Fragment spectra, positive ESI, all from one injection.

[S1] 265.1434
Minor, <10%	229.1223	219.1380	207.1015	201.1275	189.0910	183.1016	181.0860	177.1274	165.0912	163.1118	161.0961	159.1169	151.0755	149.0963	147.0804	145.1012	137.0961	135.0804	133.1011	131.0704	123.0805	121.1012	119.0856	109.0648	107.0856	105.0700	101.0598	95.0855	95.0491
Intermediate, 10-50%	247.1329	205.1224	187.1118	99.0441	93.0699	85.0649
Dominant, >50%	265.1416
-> Unknown. Retention time: 280 s.

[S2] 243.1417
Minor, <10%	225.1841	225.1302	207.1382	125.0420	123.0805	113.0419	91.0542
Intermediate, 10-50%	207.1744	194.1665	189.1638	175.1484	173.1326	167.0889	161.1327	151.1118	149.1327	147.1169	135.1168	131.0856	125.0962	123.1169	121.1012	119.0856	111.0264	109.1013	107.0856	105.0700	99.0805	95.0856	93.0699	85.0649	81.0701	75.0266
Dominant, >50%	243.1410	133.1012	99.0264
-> The ion is C13H23O2S+. Retention time: 385 s.
Peaks:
m/z 75.0266 C3H7S+
m/z 81.0701 C6H9+
m/z 85.0649 C5H9O+
m/z 91.0542 C7H7+
m/z 93.0699 C7H9+
m/z 95.0856 C7H11+
m/z 99.0264 C5H7S+
m/z 99.0805 C6H11O+
m/z 105.0700 C8H9+
m/z 107.0856 C8H11+
m/z 109.1013 C8H13+
m/z 111.0264 C6H7S+
m/z 113.0419 C6H9S+
m/z 119.0856 C9H11+
m/z 121.1012 C9H13+
m/z 123.0805 C8H11O+
m/z 123.1169 C9H15+
m/z 125.0420 C7H9S+
m/z 125.0962 C8H13O+
m/z 131.0856 C10H11+
m/z 133.1012 C10H13+
m/z 135.1168 C10H15+
m/z 147.1169 C11H15+ (C2H8O2S lost)
m/z 149.1327 C11H17+ (C2H6O2S lost)
m/z 151.1118 C10H15O+ (C3H8OS lost)
m/z 161.1327 C12H17+ (CH6O2S lost)
m/z 167.0889 C10H15S+ (C3H8O2 lost)
m/z 173.1326 C13H17+ (H6O2S lost)
m/z 175.1484 C13H19+ (H4O2S lost)
m/z 207.1382 C13H19O2+ (H4S lost)
m/z 225.1302 C13H21OS+ (H2O lost)
m/z 243.1410 precursor

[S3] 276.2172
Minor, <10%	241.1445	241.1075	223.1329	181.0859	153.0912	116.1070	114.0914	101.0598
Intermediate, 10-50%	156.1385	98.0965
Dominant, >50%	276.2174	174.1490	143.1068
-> Tentative composition C14H30NO4+. Retention time: 244 s.
Peaks:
m/z 98.0965 C6H12N+
m/z 101.0598 C5H9O2+
m/z 116.1070 C6H14NO+
m/z 143.1068 C8H15O2+
m/z 156.1385 C9H18NO+
m/z 174.1490 C9H20NO2+
m/z 276.2174 precursor

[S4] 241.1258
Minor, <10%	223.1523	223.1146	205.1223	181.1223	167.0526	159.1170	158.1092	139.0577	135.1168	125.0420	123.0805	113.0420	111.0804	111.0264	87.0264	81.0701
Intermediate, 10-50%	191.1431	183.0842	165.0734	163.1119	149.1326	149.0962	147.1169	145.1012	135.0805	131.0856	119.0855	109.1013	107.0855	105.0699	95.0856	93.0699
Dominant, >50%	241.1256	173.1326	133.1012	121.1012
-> The ion is C13H21O2S+. Retention time: 403 s.
Peaks:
m/z 81.0701 C6H9+
m/z 87.0264 C4H7S+
m/z 93.0699 C7H9+
m/z 95.0856 C7H11+
m/z 105.0699 C8H9+
m/z 107.0855 C8H11+
m/z 109.1013 C8H13+
m/z 111.0264 C6H7S+
m/z 111.0804 C7H11O+
m/z 113.0420 C6H9S+
m/z 119.0855 C9H11+
m/z 121.1012 C9H13+
m/z 123.0805 C8H11O+
m/z 125.0420 C7H9S+
m/z 131.0856 C10H11+
m/z 133.1012 C10H13+
m/z 135.0805 C9H11O+
m/z 135.1168 C10H15+
m/z 139.0577 C8H11S+
m/z 145.1012 C11H13+ (C2H8O2S lost)
m/z 147.1169 C11H15+ (C2H6O2S lost)
m/z 149.0962 C10H13O+ (C3H8OS lost)
m/z 149.1326 C11H17+ (C2H4O2S lost)
m/z 159.1170 C12H15+ (CH6O2S lost)
m/z 163.1119 C11H15O+ (C2H6OS lost)
m/z 165.0734 C10H13S+ (C3H8O2 lost)
m/z 167.0526 C9H11OS+ (C4H10O lost)
m/z 173.1326 C13H17+ (H4O2S lost)
m/z 181.1223 C11H17O2+ (C2H4S lost)
m/z 183.0842 C10H15OS+ (C3H6O lost)
m/z 191.1431 C13H19O+ (H2OS lost)
m/z 205.1223 C13H17O2+ (H4S lost)
m/z 223.1146 C13H19OS+ (H2O lost)
m/z 241.1256 precursor

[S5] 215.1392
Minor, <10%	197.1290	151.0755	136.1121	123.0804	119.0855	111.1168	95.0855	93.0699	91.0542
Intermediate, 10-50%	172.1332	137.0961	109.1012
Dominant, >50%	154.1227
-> The ion is C10H19N2O3+. Retention time: 344 s.
Peaks:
m/z 95.0855 C7H11+
m/z 109.1012 C8H13+
m/z 119.0855 C9H11+ (CH8N2O3 lost)
m/z 123.0804 C8H11O+ (C2H8N2O2 lost)
m/z 137.0961 C9H13O+ (CH6N2O2 lost)
m/z 151.0755 C9H11O2+ (CH8N2O lost)
m/z 154.1227 C9H16NO+ (CH3NO2 lost)
m/z 172.1332 C9H18NO2+ (HNCO lost)

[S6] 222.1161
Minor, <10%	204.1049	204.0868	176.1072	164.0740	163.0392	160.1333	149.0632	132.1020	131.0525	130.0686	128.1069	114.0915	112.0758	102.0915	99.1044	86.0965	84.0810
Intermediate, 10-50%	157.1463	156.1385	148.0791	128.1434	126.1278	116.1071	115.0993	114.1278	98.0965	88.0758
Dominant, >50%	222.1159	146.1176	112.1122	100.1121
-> Tentative composition C9H20NO3S+. This ion alone may not settle the call. Retention time: 64 s.
Peaks:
m/z 131.0525 C6H11OS+ (C3H9NO2 lost)
m/z 149.0632 C6H13O2S+ (C3H7NO lost)
m/z 156.1385 C9H18NO+ (H2O2S lost)
m/z 160.1333 C8H18NO2+ (CH2OS lost)
m/z 164.0740 C6H14NO2S+ (C3H6O lost)
m/z 204.1049 C9H18NO2S+ (H2O lost)
m/z 222.1159 precursor

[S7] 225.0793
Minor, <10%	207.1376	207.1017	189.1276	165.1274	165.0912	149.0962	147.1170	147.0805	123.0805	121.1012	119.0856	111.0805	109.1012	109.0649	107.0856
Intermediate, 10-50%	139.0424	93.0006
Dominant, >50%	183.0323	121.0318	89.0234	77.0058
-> Ion C8H17O5S+, likely [M+H]+ of C8H16O5S; structure open. Retention time: 209 s.
Peaks:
m/z 77.0058 C2H5OS+
m/z 89.0234 C3H5O3+
m/z 93.0006 C2H5O2S+
m/z 109.0649 C7H9O+
m/z 121.0318 C4H9O2S+
m/z 139.0424 C4H11O3S+ (C4H6O2 lost)
m/z 183.0323 C5H11O5S+ (C3H6 lost)

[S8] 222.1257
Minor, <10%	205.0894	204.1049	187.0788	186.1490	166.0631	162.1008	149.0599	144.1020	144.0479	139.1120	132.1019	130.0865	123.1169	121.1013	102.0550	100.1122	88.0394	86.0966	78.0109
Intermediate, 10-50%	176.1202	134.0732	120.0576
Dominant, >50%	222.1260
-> Ion C10H21ClNO2+, likely [M+H]+ of C10H20ClNO2; structure open. Class: Carboxylic acids and derivatives. Retention time: 243 s.
Peaks:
m/z 88.0394 C3H6NO2+
m/z 100.1122 C6H14N+
m/z 120.0576 C5H11ClN+
m/z 121.1013 C9H13+
m/z 132.1019 C6H14NO2+ (C4H7Cl lost)
m/z 134.0732 C6H13ClN+ (C4H8O2 lost)
m/z 144.1020 C7H14NO2+ (C3H7Cl lost)
m/z 166.0631 C6H13ClNO2+ (C4H8 lost)
m/z 176.1202 C9H19ClN+ (CH2O2 lost)
m/z 186.1490 C10H20NO2+ (HCl lost)
m/z 222.1260 precursor

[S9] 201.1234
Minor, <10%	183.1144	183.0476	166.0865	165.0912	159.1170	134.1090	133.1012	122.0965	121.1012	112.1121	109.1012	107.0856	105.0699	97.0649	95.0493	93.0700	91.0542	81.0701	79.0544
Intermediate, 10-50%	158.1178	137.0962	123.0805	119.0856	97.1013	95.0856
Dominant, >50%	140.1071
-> The ion is C9H17N2O3+. Retention time: 306 s.
Peaks:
m/z 81.0701 C6H9+
m/z 93.0700 C7H9+
m/z 95.0856 C7H11+
m/z 97.1013 C7H13+
m/z 122.0965 C8H12N+ (CH5NO3 lost)
m/z 123.0805 C8H11O+ (CH6N2O2 lost)
m/z 140.1071 C8H14NO+ (CH3NO2 lost)
m/z 158.1178 C8H16NO2+ (HNCO lost)

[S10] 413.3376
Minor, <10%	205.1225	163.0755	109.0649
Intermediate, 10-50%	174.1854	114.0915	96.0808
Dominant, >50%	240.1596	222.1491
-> Ion C23H45N2O4+; neutral C23H44N2O4, RDBE 3; structure open. Retention time: 398 s.
Peaks:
m/z 96.0808 C6H10N+
m/z 109.0649 C7H9O+
m/z 114.0915 C6H12NO+
m/z 174.1854 C10H24NO+
m/z 205.1225 C13H17O2+
m/z 222.1491 C13H20NO2+
m/z 240.1596 C13H22NO3+

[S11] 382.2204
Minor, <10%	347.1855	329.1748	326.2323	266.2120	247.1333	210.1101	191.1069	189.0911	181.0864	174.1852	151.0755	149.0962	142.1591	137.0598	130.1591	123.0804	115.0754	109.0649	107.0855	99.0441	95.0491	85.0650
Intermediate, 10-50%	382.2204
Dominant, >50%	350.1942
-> The ion is C18H33NNaO6+. This ion alone may not settle the call. Retention time: 403 s.
Peaks:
m/z 115.0754 C6H11O2+
m/z 130.1591 C8H20N+
m/z 137.0598 C8H9O2+
m/z 189.0911 C12H13O2+
m/z 350.1942 C17H29NNaO5+ (CH4O lost)
m/z 382.2204 precursor

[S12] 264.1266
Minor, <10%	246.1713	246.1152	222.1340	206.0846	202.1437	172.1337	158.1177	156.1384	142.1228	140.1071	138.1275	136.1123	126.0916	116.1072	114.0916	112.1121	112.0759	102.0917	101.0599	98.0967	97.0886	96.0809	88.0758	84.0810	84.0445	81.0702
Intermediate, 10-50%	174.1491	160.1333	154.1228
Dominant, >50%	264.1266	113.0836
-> Formula only (level 4): C11H21NO4S, [M+H]+. Retention time: 60 s.
Peaks:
m/z 84.0445 C4H6NO+
m/z 88.0758 C4H10NO+
m/z 98.0967 C6H12N+
m/z 112.0759 C6H10NO+
m/z 112.1121 C7H14N+
m/z 114.0916 C6H12NO+
m/z 126.0916 C7H12NO+
m/z 136.1123 C9H14N+
m/z 140.1071 C8H14NO+
m/z 142.1228 C8H16NO+
m/z 154.1228 C9H16NO+
m/z 156.1384 C9H18NO+
m/z 158.1177 C8H16NO2+
m/z 160.1333 C8H18NO2+
m/z 174.1491 C9H20NO2+ (C2H2O2S lost)
m/z 246.1152 C11H20NO3S+ (H2O lost)
m/z 264.1266 precursor

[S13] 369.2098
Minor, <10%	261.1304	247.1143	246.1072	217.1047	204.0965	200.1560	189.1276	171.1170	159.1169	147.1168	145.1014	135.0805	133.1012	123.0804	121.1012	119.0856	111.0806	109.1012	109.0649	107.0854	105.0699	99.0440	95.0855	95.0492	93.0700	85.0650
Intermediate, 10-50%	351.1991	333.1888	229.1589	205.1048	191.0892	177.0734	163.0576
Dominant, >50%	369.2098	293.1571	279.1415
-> Formula only (level 4): ion C20H33O4S+; adduct uncertain. Retention time: 408 s.
Peaks:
m/z 85.0650 C5H9O+
m/z 93.0700 C7H9+
m/z 95.0492 C6H7O+
m/z 95.0855 C7H11+
m/z 99.0440 C5H7O2+
m/z 105.0699 C8H9+
m/z 107.0854 C8H11+
m/z 109.0649 C7H9O+
m/z 109.1012 C8H13+
m/z 111.0806 C7H11O+
m/z 119.0856 C9H11+
m/z 121.1012 C9H13+
m/z 123.0804 C8H11O+
m/z 133.1012 C10H13+
m/z 135.0805 C9H11O+
m/z 145.1014 C11H13+
m/z 147.1168 C11H15+
m/z 159.1169 C12H15+
m/z 163.0576 C10H11S+
m/z 171.1170 C13H15+
m/z 177.0734 C11H13S+
m/z 189.1276 C13H17O+
m/z 191.0892 C12H15S+
m/z 205.1048 C13H17S+
m/z 229.1589 C16H21O+
m/z 279.1415 C16H23O2S+ (C4H10O2 lost)
m/z 293.1571 C17H25O2S+ (C3H8O2 lost)
m/z 333.1888 C20H29O2S+ (2 H2O lost)
m/z 351.1991 C20H31O3S+ (H2O lost)
m/z 369.2098 precursor

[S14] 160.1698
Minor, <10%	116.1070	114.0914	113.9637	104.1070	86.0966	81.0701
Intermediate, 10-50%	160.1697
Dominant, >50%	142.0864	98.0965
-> Ion C9H22NO+, likely [M+H]+ of C9H21NO; structure open. Class: Organonitrogen compounds. Retention time: 134 s.
Peaks:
m/z 98.0965 C6H12N+ (C3H10O lost)
m/z 116.1070 C6H14NO+ (C3H8 lost)
m/z 160.1697 precursor

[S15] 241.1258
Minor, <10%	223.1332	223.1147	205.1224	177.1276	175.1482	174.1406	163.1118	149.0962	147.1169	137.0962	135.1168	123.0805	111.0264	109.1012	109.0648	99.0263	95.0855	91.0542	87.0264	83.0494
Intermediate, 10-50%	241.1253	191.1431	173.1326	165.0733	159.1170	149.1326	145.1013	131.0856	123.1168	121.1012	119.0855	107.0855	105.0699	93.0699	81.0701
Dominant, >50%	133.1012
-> Tentative composition C13H21O2S+. Retention time: 374 s.
Peaks:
m/z 81.0701 C6H9+
m/z 83.0494 C5H7O+
m/z 87.0264 C4H7S+
m/z 91.0542 C7H7+
m/z 93.0699 C7H9+
m/z 95.0855 C7H11+
m/z 99.0263 C5H7S+
m/z 105.0699 C8H9+
m/z 107.0855 C8H11+
m/z 109.0648 C7H9O+
m/z 109.1012 C8H13+
m/z 111.0264 C6H7S+
m/z 119.0855 C9H11+
m/z 121.1012 C9H13+
m/z 123.0805 C8H11O+
m/z 123.1168 C9H15+
m/z 131.0856 C10H11+
m/z 133.1012 C10H13+
m/z 135.1168 C10H15+
m/z 137.0962 C9H13O+
m/z 145.1013 C11H13+ (C2H8O2S lost)
m/z 147.1169 C11H15+ (C2H6O2S lost)
m/z 149.0962 C10H13O+ (C3H8OS lost)
m/z 149.1326 C11H17+ (C2H4O2S lost)
m/z 159.1170 C12H15+ (CH6O2S lost)
m/z 163.1118 C11H15O+ (C2H6OS lost)
m/z 165.0733 C10H13S+ (C3H8O2 lost)
m/z 173.1326 C13H17+ (H4O2S lost)
m/z 175.1482 C13H19+ (H2O2S lost)
m/z 177.1276 C12H17O+ (CH4OS lost)
m/z 191.1431 C13H19O+ (H2OS lost)
m/z 205.1224 C13H17O2+ (H4S lost)
m/z 223.1147 C13H19OS+ (H2O lost)
m/z 241.1253 precursor

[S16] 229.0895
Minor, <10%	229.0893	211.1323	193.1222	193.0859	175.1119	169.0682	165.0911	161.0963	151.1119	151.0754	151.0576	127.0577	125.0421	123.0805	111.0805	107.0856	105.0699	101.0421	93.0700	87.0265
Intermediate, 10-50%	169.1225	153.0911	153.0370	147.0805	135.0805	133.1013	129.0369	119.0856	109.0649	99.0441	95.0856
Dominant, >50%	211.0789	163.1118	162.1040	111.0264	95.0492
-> The ion is C11H17O3S+. Retention time: 204 s.
Peaks:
m/z 87.0265 C4H7S+
m/z 93.0700 C7H9+
m/z 95.0492 C6H7O+
m/z 95.0856 C7H11+
m/z 99.0441 C5H7O2+
m/z 107.0856 C8H11+
m/z 109.0649 C7H9O+
m/z 111.0264 C6H7S+
m/z 111.0805 C7H11O+
m/z 119.0856 C9H11+
m/z 123.0805 C8H11O+
m/z 125.0421 C7H9S+
m/z 127.0577 C7H11S+
m/z 129.0369 C6H9OS+
m/z 133.1013 C10H13+ (CH4O3S lost)
m/z 135.0805 C9H11O+ (C2H6O2S lost)
m/z 147.0805 C10H11O+ (CH6O2S lost)
m/z 151.0576 C9H11S+ (C2H6O3 lost)
m/z 151.0754 C9H11O2+ (C2H6OS lost)
m/z 151.1119 C10H15O+ (CH2O2S lost)
m/z 153.0370 C8H9OS+ (C3H8O2 lost)
m/z 153.0911 C9H13O2+ (C2H4OS lost)
m/z 161.0963 C11H13O+ (H4O2S lost)
m/z 162.1040 C11H14O+•
m/z 163.1118 C11H15O+ (H2O2S lost)
m/z 165.0911 C10H13O2+ (CH4OS lost)
m/z 169.0682 C9H13OS+ (C2H4O2 lost)
m/z 169.1225 C10H17O2+ (COS lost)
m/z 211.0789 C11H15O2S+ (H2O lost)
m/z 229.0893 precursor

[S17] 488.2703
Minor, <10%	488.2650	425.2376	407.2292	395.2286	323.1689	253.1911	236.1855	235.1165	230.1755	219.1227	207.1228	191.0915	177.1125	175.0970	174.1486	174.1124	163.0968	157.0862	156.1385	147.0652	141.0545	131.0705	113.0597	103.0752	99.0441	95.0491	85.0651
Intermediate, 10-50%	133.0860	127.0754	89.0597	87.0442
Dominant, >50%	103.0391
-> Ion C20H42NO12+, likely [M+NH4]+ of C20H38O12; structure open. Class: Carboxylic acids and derivatives. Retention time: 280 s.
Peaks:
m/z 87.0442 C4H7O2+
m/z 89.0597 C4H9O2+
m/z 99.0441 C5H7O2+
m/z 103.0391 C4H7O3+
m/z 103.0752 C5H11O2+
m/z 113.0597 C6H9O2+
m/z 127.0754 C7H11O2+
m/z 131.0705 C6H11O3+
m/z 133.0860 C6H13O3+
m/z 147.0652 C6H11O4+
m/z 163.0968 C7H15O4+
m/z 174.1486 C9H20NO2+
m/z 177.1125 C8H17O4+
m/z 236.1855 C11H26NO4+
m/z 395.2286 C18H35O9+ (C2H7NO3 lost)
m/z 488.2650 precursor
Possible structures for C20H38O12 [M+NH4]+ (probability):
COC(=O)CCOCCOCCOCCOCCOCCOCCOCCOCC(=O)O: 0.24
CC(=O)OCCOCCOCCOCCOCCOCCOCCOCCOCC(=O)O: 0.17
O=CCOCCOCCOCCOCCOCCOCCOCCOCCOCC(=O)O (in silico): 0.03
other: 0.56

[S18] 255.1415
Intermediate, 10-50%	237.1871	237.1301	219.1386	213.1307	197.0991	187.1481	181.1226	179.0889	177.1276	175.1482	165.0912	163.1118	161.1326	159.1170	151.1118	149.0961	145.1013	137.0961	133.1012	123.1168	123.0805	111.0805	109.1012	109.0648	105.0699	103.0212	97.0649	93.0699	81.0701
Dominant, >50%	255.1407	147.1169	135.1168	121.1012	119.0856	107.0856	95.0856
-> The ion is C14H23O2S+. Retention time: 415 s.
Peaks:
m/z 81.0701 C6H9+
m/z 93.0699 C7H9+
m/z 95.0856 C7H11+
m/z 97.0649 C6H9O+
m/z 103.0212 C4H7OS+
m/z 105.0699 C8H9+
m/z 107.0856 C8H11+
m/z 109.0648 C7H9O+
m/z 109.1012 C8H13+
m/z 111.0805 C7H11O+
m/z 119.0856 C9H11+
m/z 121.1012 C9H13+
m/z 123.0805 C8H11O+
m/z 123.1168 C9H15+
m/z 133.1012 C10H13+
m/z 135.1168 C10H15+
m/z 137.0961 C9H13O+
m/z 145.1013 C11H13+
m/z 147.1169 C11H15+
m/z 149.0961 C10H13O+
m/z 151.1118 C10H15O+
m/z 159.1170 C12H15+ (C2H8O2S lost)
m/z 161.1326 C12H17+ (C2H6O2S lost)
m/z 163.1118 C11H15O+ (C3H8OS lost)
m/z 165.0912 C10H13O2+ (C4H10S lost)
m/z 175.1482 C13H19+ (CH4O2S lost)
m/z 177.1276 C12H17O+ (C2H6OS lost)
m/z 179.0889 C11H15S+ (C3H8O2 lost)
m/z 181.1226 C11H17O2+ (C3H6S lost)
m/z 187.1481 C14H19+ (H4O2S lost)
m/z 197.0991 C11H17OS+ (C3H6O lost)
m/z 213.1307 C12H21OS+ (C2H2O lost)
m/z 219.1386 C14H19O2+ (H4S lost)
m/z 237.1301 C14H21OS+ (H2O lost)
m/z 255.1407 precursor

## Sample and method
Source given for the study: environmental samples
MS platform: Q Exactive
Study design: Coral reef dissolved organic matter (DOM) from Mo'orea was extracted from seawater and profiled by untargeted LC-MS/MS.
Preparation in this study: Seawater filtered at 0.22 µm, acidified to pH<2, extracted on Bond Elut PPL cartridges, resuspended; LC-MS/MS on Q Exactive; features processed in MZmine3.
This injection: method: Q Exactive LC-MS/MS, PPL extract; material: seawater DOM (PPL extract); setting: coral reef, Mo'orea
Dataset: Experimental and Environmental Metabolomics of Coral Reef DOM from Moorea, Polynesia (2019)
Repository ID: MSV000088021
